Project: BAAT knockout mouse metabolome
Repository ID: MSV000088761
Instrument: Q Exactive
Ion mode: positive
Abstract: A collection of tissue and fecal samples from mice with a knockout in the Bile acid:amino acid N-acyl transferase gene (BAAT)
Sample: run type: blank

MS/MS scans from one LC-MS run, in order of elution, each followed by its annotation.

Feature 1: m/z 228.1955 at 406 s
strong (>30%): 55.0544 [C4H7+] 67.0542 [C5H7+] 81.0698 [C6H9+] 83.0854 [C6H11+] 95.0854 [C7H11+] 109.1011 [C8H13+] 175.1479 [C13H19+ loss of 2 H2O + NH3]
medium (5-30%): 69.0698 [C5H9+] 93.0697 [C7H9+] 97.1011 [C7H13+] 118.9672 193.1586 [C13H21O+ loss of H2O + NH3] 211.1685 [C13H23O2+ loss of NH3] 228.1956 [C13H26NO2+ precursor]
-> The ion is C13H26NO2+.

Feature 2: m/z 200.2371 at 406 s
strong (>30%): 200.2371 [C13H30N+ precursor]
medium (5-30%): 57.0701 [C4H9+] 71.0855 [C5H11+]
weak (<5%): 71.0490 81.0697 82.0732 85.0646 85.1010 [C6H13+] 95.0855 96.0889 108.0890 122.1047 131.9745 164.1511
-> The ion is C13H30N+.

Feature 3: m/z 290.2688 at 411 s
strong (>30%): 88.0756 [C4H10NO+] 242.2474 [C15H32NO+ loss of CH4O2] 290.2684 [C16H36NO3+ precursor]
medium (5-30%): 56.0497 [C3H6N+] 57.0700 [C4H9+] 58.0653 [C3H8N+] 74.0599 [C3H8NO+] 118.0861 [C5H12NO2+] 122.0810 [C4H12NO3+]
weak (<5%): 60.0445 [C2H6NO+] 71.0854 [C5H11+] 86.0600 [C4H8NO+] 272.2574 [C16H34NO2+ loss of H2O]
-> The ion is C16H36NO3+.

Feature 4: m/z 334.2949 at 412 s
strong (>30%): 88.0756 [C4H10NO+] 242.2474 [C15H32NO+ loss of C3H8O3] 334.2945 [C18H40NO4+ precursor]
medium (5-30%): 57.0700 [C4H9+] 58.0653 [C3H8N+] 86.0599 [C4H8NO+] 132.1018 [C6H14NO2+] 286.2735 [C17H36NO2+ loss of CH4O2]
weak (<5%): 56.0497 [C3H6N+] 71.0854 [C5H11+] 74.0600 [C3H8NO+] 104.0704 [C4H10NO2+] 162.1127 [C7H16NO3+] 166.1074 [C6H16NO4+]
-> The ion is C18H40NO4+.

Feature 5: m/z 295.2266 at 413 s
strong (>30%): 55.0544 [C4H7+] 57.0700 [C4H9+] 67.0542 [C5H7+] 69.0699 [C5H9+] 71.0491 [C4H7O+] 79.0540 [C6H7+] 81.0697 [C6H9+] 85.0647 [C5H9O+] 93.0698 [C7H9+] 95.0490 [C6H7O+] 95.0854 [C7H11+] 99.0440 [C5H7O2+] 277.2156 [C18H29O2+ loss of H2O] 295.2259 [C18H31O3+ precursor]
-> The ion is C18H31O3+.

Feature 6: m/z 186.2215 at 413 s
strong (>30%): 186.2214 [C12H28N+ precursor]
medium (5-30%): 57.0700 [C4H9+] 71.0854 [C5H11+] 85.1010 [C6H13+] 119.9750 130.1588 [C8H20N+ loss of C4H8] 133.9645
weak (<5%): 59.9405 74.0963 [C4H12N+] 100.9669 115.9539 118.9673 132.9570 162.9673
-> The ion is C12H28N+.

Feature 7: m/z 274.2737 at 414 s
strong (>30%): 212.2370 [C14H30N+ loss of C2H6O2] 274.2737 [C16H36NO2+ precursor]
medium (5-30%): 57.0701 [C4H9+] 58.0653 [C3H8N+]
weak (<5%): 70.0652 [C4H8N+] 71.0853 [C5H11+] 88.0756 [C4H10NO+] 106.0863 [C4H12NO2+] 256.2638 [C16H34NO+ loss of H2O]
-> Likely formula C16H35NO2 ([M+H]+, ion C16H36NO2+).
Ranked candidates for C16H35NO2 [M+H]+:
2-[2-(dodecylamino)ethoxy]ethanol, CCCCCCCCCCCCNCCOCCO (0.08)
Lauryldiethanolamine, CCCCCCCCCCCCN(CCO)CCO (0.05)
not listed (0.87)

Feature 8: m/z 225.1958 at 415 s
strong (>30%): 100.1119 [C6H14N+] 225.1958 [C13H25N2O+ precursor]
medium (5-30%): 55.0544 [C4H7+] 61.0397 83.0854 [C6H11+] 143.1177 [C7H15N2O+ loss of C6H10]
weak (<5%): 81.0700 93.0697 95.0854 99.0440
-> Tentative: Dicyclohexylurea (C13H24N2O, [M+H]+), O=C(NC1CCCCC1)NC1CCCCC1, or a close isomer.

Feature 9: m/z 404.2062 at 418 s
strong (>30%): 105.0698 [C8H9+] 121.0647 [C8H9O+]
medium (5-30%): 69.0335 [C4H5O+] 93.0698 [C7H9+]
weak (<5%): 83.0490 [C5H7O+] 85.0283 [C4H5O2+] 129.0545 [C6H9O3+] 147.0650 [C6H11O4+] 267.1223 [C14H19O5+]
-> Likely formula C22H26O6 ([M+NH4]+, ion C22H30NO6+).
Ranked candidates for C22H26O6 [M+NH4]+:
Cc1ccc(C2OC3COC(c4ccc(C)cc4)OC3C(C(O)CO)O2)cc1 (0.47)
Cc1ccc(C2OCC(C(O)C(O)C3COC(c4ccc(C)cc4)O3)O2)cc1 (0.09)
Cc1ccccc1C1OC2COC(c3ccccc3C)OC2C(C(O)CO)O1 (0.04)
Cc1ccc(C2OCC(C3OC(c4ccc(C)cc4)OC3C(O)CO)O2)cc1 (0.03)
not listed (0.37)

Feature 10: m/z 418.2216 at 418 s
strong (>30%): 105.0698 [C8H9+] 121.0647 [C8H9O+]
medium (5-30%): 69.0335 [C4H5O+] 93.0698 [C7H9+] 267.1222 [C13H16N4NaO+] 387.1798 [C21H24N4NaO2+ loss of CH5N]
weak (<5%): 147.0650
-> Formula only (level 4): C22H29N5O2, [M+Na]+.

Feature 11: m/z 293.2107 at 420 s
strong (>30%): 57.0701 [C4H9+] 59.0493 [C3H7O+] 69.0700 [C5H9+] 81.0333 [C5H5O+] 81.0697 [C6H9+] 91.0542 [C7H7+] 95.0489 [C6H7O+] 275.1999 [C18H27O2+ loss of H2O] 293.2098 [C18H29O3+ precursor]
medium (5-30%): 95.0853 [C7H11+] 99.0438 [C5H7O2+] 105.0697 [C8H9+] 107.0488 [C7H7O+] 123.0805 [C8H11O+]
-> The ion is C18H29O3+.

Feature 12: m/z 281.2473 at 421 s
strong (>30%): 57.0701 [C4H9+] 67.0543 [C5H7+] 69.0698 [C5H9+] 71.0491 [C4H7O+] 81.0698 [C6H9+] 95.0854 [C7H11+] 99.0440 [C5H7O2+] 109.1011 [C8H13+] 281.2466 [C18H33O2+ precursor]
medium (5-30%): 55.0544 [C4H7+] 71.0855 [C5H11+] 83.0854 [C6H11+] 85.0647 [C5H9O+] 93.0698 [C7H9+]
-> The ion is C18H33O2+.

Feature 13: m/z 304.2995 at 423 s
strong (>30%): 58.0653 [C3H8N+] 91.0541 [C7H7+] 304.2992 [C21H38N+ precursor]
medium (5-30%): 212.2368 [C14H30N+ loss of C7H8]
-> Level 2: Benzododecinium | C21H38N | [M]+ | C(CCCCCCC)CCCC[N+](C)(C)Cc1ccccc1 Chain isomers are possible.

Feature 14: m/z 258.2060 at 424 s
strong (>30%): 226.1798 [C13H24NO2+ loss of CH4O]
medium (5-30%): 55.0544 [C4H7+] 57.0701 [C4H9+] 67.0542 [C5H7+] 69.0699 [C5H9+] 81.0698 [C6H9+] 83.0854 [C6H11+] 93.0698 [C7H9+] 95.0854 [C7H11+] 97.1010 [C7H13+] 107.0854 [C8H11+] 121.1010 [C9H13+] 163.1478 [C12H19+ loss of C2H9NO3] 180.1745 [C12H22N+ loss of C2H6O3]
-> The ion is C14H28NO3+.

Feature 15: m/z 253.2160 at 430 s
strong (>30%): 57.0700 [C4H9+] 67.0543 [C5H7+] 69.0699 [C5H9+] 73.0647 [C4H9O+] 81.0698 [C6H9+] 85.0648 [C5H9O+] 93.0699 [C7H9+] 95.0854 [C7H11+] 105.0334 109.1011 [C8H13+] 253.2156 [C16H29O2+ precursor]
medium (5-30%): 55.0544 [C4H7+] 79.0540 [C6H7+] 121.1011 [C9H13+]
-> The ion is C16H29O2+.

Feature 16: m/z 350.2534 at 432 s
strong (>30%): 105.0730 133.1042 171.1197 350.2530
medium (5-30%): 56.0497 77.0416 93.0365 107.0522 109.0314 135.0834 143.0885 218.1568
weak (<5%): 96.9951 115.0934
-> Unknown.

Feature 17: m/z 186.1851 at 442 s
strong (>30%): 116.1069 [C6H14NO+ loss of C5H10] 186.1852 [C11H24NO+ precursor]
medium (5-30%): 57.0700 [C4H9+] 71.0855 [C5H11+] 130.1589 [C8H20N+ loss of C3H4O] 133.9643 162.9672
weak (<5%): 59.9406 74.0963 [C4H12N+] 100.9669 115.9540 116.9616 117.9696 132.9567
-> Likely formula C11H23NO ([M+H]+, ion C11H24NO+).
Ranked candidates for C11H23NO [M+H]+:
CCC(C)CNC(=O)C(C)C(C)C (in silico) (0.12)
3-methyl-N-(2-methylbutyl)pentanamide, CCC(C)CNC(=O)CC(C)CC (0.08)
N-pentylhexanamide, CCCCCNC(=O)CCCCC (0.04)
N-[(2S)-2-methylbutyl]hexanamide, CCCCCC(=O)NCC(C)CC (0.04)
not listed (0.72)

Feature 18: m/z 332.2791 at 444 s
strong (>30%): 55.0544 [C4H7+] 57.0701 [C4H9+] 58.0653 67.0542 [C5H7+] 69.0698 [C5H9+] 71.0492 [C4H7O+] 79.0541 [C6H7+] 81.0698 [C6H9+] 93.0699 [C7H9+] 95.0490 [C6H7O+] 95.0855 [C7H11+] 109.1010 [C8H13+] 121.1012 [C9H13+] 149.0596
-> The ion is C18H38NO4+.

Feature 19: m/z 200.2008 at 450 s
strong (>30%): 200.2007 [C12H26NO+ precursor]
medium (5-30%): 57.0701 [C4H9+] 71.0491 [C4H7O+] 88.0755 [C4H10NO+] 130.1589 [C8H20N+ loss of C4H6O] 144.1382 [C8H18NO+ loss of C4H8]
weak (<5%): 70.0651 [C4H8N+] 74.0963 [C4H12N+]
-> Likely formula C12H25NO ([M+H]+, ion C12H26NO+).
Ranked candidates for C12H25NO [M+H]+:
N,N-dibutylbutanamide, CCCCN(CCCC)C(=O)CCC (0.47)
not listed (0.53)

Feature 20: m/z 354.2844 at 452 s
strong (>30%): 59.0493 [C3H7O+] 103.0753 [C5H11O2+]
medium (5-30%): 57.0701 [C4H9+] 87.0440 [C4H7O2+] 175.1328 [C9H19O3+]
-> Likely formula C17H36O6 ([M+NH4]+, ion C17H40NO6+).
Ranked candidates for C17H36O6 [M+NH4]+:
CCCCOCCOCCOCOCCOCCOCCCC (0.42)
not listed (0.58)

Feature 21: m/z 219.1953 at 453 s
strong (>30%): 55.0545 [C4H7+] 57.0701 [C4H9+] 89.0596 101.0961 [C6H13O+]
medium (5-30%): 73.0648 [C4H9O+] 83.0854 [C6H11+] 107.0702 [C4H11O3+] 145.1222 [C8H17O2+ loss of C4H10O] 163.1328 [C8H19O3+ loss of C4H8]
-> The ion is C12H27O3+.

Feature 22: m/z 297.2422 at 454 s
strong (>30%): 81.0698 [C6H9+] 95.0491 [C6H7O+] 95.0854 [C7H11+] 279.2314 [C18H31O2+ loss of H2O]
medium (5-30%): 57.0701 [C4H9+] 67.0543 [C5H7+] 69.0699 [C5H9+] 71.0855 [C5H11+] 81.0334 [C5H5O+] 93.0698 [C7H9+] 107.0855 [C8H11+] 109.0648 [C7H9O+] 109.1012 [C8H13+] 221.1899 [C15H25O+ loss of C3H8O2]
-> The ion is C18H33O3+.

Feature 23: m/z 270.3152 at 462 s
strong (>30%): 57.0701 [C4H9+] 270.3151 [C18H40N+ precursor]
medium (5-30%): 71.0855 [C5H11+] 85.1010 [C6H13+]
weak (<5%): 55.0544 [C4H7+] 69.0699 [C5H9+] 74.0599 79.0832 81.0334 81.0700 91.0538 95.0855 215.0840
-> The ion is C18H40N+.

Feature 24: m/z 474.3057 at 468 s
strong (>30%): 55.0544 [C4H7+] 83.0854 [C6H11+] 101.0597 [C5H9O2+] 111.0440 [C6H7O2+] 129.0545 [C6H9O3+] 211.1328 [C12H19O3+] 229.1432 [C12H21O4+] 457.2787 [C24H41O8+ loss of NH3]
medium (5-30%): 71.0491 [C4H7O+] 83.0490 [C5H7O+] 147.0650 [C6H11O4+] 329.2313 [C18H33O5+] 357.1902 [C18H29O7+] 439.2680 [C24H39O7+ loss of H2O + NH3]
-> Likely formula C24H40O8 ([M+NH4]+, ion C24H44NO8+).
Ranked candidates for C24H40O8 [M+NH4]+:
O=C1CCCCC(=O)OCCCCCCOC(=O)CCCCC(=O)OCCCCCCO1 (in silico) (0.20)
not listed (0.80)

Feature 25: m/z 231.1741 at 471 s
strong (>30%): 231.1741 [C16H23O+ precursor]
medium (5-30%): 121.0647 [C8H9O+] 123.0802 [C8H11O+] 161.0960 [C11H13O+ loss of C5H10] 175.1115 [C12H15O+ loss of C4H8]
weak (<5%): 69.0699 [C5H9+] 93.0697 [C7H9+] 105.0697 [C8H9+] 109.1009 [C8H13+] 119.0851 [C9H11+] 133.1009 [C10H13+ loss of C6H10O] 145.1011 [C11H13+ loss of C5H10O] 147.1168 [C11H15+ loss of C5H8O] 157.1012 [C12H13+ loss of C4H10O]
-> The ion is C16H23O+.

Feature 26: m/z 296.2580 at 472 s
strong (>30%): 58.0653 [C3H8N+] 72.0807 [C4H10N+] 90.0913 [C4H12NO+] 296.2587 [C18H34NO2+ precursor]
medium (5-30%): 57.0700 [C4H9+] 67.0542 [C5H7+] 69.0697 [C5H9+] 71.0490 [C4H7O+] 74.0964 [C4H12N+] 79.0542 [C6H7+] 81.0697 [C6H9+] 93.0697 [C7H9+] 95.0854 [C7H11+] 107.0854 [C8H11+]
-> The ion is C18H34NO2+.

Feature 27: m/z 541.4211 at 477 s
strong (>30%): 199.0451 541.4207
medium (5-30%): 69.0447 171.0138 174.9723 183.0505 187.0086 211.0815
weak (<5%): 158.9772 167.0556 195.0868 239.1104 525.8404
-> Not annotated.

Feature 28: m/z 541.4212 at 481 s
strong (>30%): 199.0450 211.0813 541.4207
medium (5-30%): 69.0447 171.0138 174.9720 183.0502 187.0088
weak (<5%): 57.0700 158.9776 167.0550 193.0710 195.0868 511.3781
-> Not annotated.

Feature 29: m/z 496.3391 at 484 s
strong (>30%): 86.0963 [C5H12N+] 104.1069 [C5H14NO+] 184.0732 [C5H15NO4P+] 496.3398 [C24H51NO7P+ precursor]
medium (5-30%): 60.0809 [C3H10N+] 124.9997 [C2H6O4P+] 478.3289 [C24H49NO6P+ loss of H2O]
weak (<5%): 71.0729
-> LPC 16:0, C24H50NO7P, [M+H]+; lysophosphatidylcholine by its class-specific fragments. The spectrum gives chain length, not branching or attachment site.

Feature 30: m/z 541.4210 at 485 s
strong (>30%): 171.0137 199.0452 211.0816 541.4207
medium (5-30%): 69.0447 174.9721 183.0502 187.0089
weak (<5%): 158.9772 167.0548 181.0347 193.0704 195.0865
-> No confident match or formula.
